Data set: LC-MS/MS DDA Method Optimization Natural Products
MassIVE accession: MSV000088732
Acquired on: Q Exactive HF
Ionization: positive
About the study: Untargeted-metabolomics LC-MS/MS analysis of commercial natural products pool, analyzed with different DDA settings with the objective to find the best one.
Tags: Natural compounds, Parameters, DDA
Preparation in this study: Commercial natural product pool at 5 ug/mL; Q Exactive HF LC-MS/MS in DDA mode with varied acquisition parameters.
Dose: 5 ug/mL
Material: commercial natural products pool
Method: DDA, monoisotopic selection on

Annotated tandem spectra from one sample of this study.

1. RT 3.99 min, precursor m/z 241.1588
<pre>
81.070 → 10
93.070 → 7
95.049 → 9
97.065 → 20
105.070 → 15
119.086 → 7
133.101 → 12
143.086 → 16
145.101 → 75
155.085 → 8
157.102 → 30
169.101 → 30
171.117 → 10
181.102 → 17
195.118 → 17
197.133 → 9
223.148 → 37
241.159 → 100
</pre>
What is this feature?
The ion is C17H21O+.
Fragment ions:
  241.159 C17H21O+ (precursor)
  223.148 C17H19+ loss of H2O
  197.133 C15H17+ loss of C2H4O
  195.118 C15H15+ loss of C2H6O
  181.102 C14H13+ loss of C3H8O
  171.117 C13H15+ loss of C4H6O
  169.101 C13H13+ loss of C4H8O
  157.102 C12H13+ loss of C5H8O
  155.085 C12H11+ loss of C5H10O
  145.101 C11H13+ loss of C6H8O
  143.086 C11H11+ loss of C6H10O
  133.101 C10H13+
  119.086 C9H11+
  105.070 C8H9+
  97.065 C6H9O+
  95.049 C6H7O+
  93.070 C7H9+
  81.070 C6H9+

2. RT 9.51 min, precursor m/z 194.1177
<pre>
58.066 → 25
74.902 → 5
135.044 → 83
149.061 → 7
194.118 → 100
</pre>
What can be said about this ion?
C11H16NO2+; most likely C11H15NO2 as [M+H]+. No structure assigned.
Possible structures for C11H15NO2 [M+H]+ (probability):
  1,3-Benzodioxolylbutanamine, CCC(N)Cc1ccc2c(c1)OCO2, p=0.08
  CNC(C)Cc1cccc(C(=O)O)c1 (in silico), p=0.06
  3-[[ethyl(methyl)amino]methyl]benzoic acid, CCN(C)Cc1cccc(C(=O)O)c1, p=0.04
  none of these, p=0.82
Fragment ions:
  194.118 C11H16NO2+ (precursor)
  135.044 C8H7O2+ loss of C3H9N
  58.066 C3H8N+

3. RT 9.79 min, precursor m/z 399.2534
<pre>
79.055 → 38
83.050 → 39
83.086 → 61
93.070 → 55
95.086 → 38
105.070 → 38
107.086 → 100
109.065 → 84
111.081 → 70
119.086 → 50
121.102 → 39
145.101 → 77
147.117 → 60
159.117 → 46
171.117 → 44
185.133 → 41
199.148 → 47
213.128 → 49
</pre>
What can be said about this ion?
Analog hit: Iloprost | CC#CCC(C)C(O)C=CC1C(O)CC2CC(=CCCCC(=O)O)CC21 | [M+H-H2O]+ | delta +56.0262 | +C3H4O. Ion formula C25H35O4+. The formula is firmer than the structure.
Fragment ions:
  213.128 C15H17O+
  199.148 C15H19+
  185.133 C14H17+
  171.117 C13H15+
  159.117 C12H15+
  147.117 C11H15+
  145.101 C11H13+
  121.102 C9H13+
  119.086 C9H11+
  111.081 C7H11O+
  107.086 C8H11+
  105.070 C8H9+
  95.086 C7H11+
  93.070 C7H9+
  79.055 C6H7+

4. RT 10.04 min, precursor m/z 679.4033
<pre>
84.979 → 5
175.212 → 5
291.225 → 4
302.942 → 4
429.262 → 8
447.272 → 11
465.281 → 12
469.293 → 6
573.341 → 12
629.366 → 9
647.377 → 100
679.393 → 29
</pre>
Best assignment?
C35H60NaO11+; most likely C35H60O11 as [M+Na]+. No structure assigned. Class: Fatty Acyls.
Possible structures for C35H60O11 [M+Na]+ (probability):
  Monensin B, COC(C(C)C(=O)O)C(C)C1OC2(CCC(C)(C3CCC(C)(C4OC(C5OC(O)(CO)C(C)CC5C)CC4C)O3)O2)CC(O)C1C, p=0.51
  COC(C(C)C(=O)O)C(C)C1OC2(CCC(C)(C3CCC(C)(C4OC(C5OC(C)(O)C(C)CC5C)CC4(C)O)O3)O2)CC(O)C1C (in silico), p=0.03
  none of these, p=0.46
Fragment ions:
  647.377 C34H56NaO10+ loss of CH4O
  573.341 C31H50NaO8+
  469.293 C27H42NaO5+
  447.272 C24H40NaO6+
  429.262 C24H38NaO5+

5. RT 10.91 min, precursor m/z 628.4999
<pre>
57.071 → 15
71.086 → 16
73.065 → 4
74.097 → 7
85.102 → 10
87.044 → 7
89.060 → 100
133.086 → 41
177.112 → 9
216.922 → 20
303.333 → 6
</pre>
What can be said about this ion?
C32H70NO10+; most likely C32H66O10 as [M+NH4]+. No structure assigned. Class: Organooxygen compounds.
Possible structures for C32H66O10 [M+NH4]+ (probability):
  CCCCCCCCCCCCCCOCCOCCOCCOCCOCCOCCOCCOCCOCCO, p=0.50
  none of these, p=0.50
Fragment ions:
  177.112 C8H17O4+
  133.086 C6H13O3+
  89.060 C4H9O2+
  87.044 C4H7O2+
  85.102 C6H13+
  73.065 C4H9O+
  71.086 C5H11+
  57.071 C4H9+

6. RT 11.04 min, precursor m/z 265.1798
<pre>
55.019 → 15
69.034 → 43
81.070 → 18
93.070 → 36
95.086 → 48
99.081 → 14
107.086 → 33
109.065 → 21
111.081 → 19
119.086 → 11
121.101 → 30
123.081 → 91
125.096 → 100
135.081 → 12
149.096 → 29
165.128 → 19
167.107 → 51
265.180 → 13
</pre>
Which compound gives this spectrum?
The ion is C16H25O3+. May be an in-source fragment.
Fragment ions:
  265.180 C16H25O3+ (precursor)
  167.107 C10H15O2+ loss of C6H10O
  165.128 C11H17O+
  149.096 C10H13O+
  135.081 C9H11O+
  125.096 C8H13O+
  123.081 C8H11O+
  121.101 C9H13+
  119.086 C9H11+
  111.081 C7H11O+
  109.065 C7H9O+
  107.086 C8H11+
  99.081 C6H11O+
  95.086 C7H11+
  93.070 C7H9+
  81.070 C6H9+
  69.034 C4H5O+
  55.019 C3H3O+

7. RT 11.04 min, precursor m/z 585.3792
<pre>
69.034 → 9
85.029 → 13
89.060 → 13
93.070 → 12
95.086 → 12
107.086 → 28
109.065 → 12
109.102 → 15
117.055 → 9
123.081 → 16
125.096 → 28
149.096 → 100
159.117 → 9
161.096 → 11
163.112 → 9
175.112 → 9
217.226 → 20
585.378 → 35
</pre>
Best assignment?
The ion is C35H53O7+.
Fragment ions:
  585.378 C35H53O7+ (precursor)
  175.112 C12H15O+
  163.112 C11H15O+
  161.096 C11H13O+
  159.117 C12H15+
  149.096 C10H13O+
  125.096 C8H13O+
  123.081 C8H11O+
  117.055 C5H9O3+
  109.102 C8H13+
  109.065 C7H9O+
  107.086 C8H11+
  95.086 C7H11+
  93.070 C7H9+
  85.029 C4H5O2+
  69.034 C4H5O+

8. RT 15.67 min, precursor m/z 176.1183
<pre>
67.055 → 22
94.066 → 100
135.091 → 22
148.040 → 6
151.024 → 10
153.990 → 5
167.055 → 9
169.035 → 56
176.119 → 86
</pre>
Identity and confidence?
The ion is C10H14N3+.
Fragment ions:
  176.119 C10H14N3+ (precursor)
  135.091 C8H11N2+ loss of C2H3N
  94.066 C6H8N+ loss of C4H6N2
  67.055 C5H7+
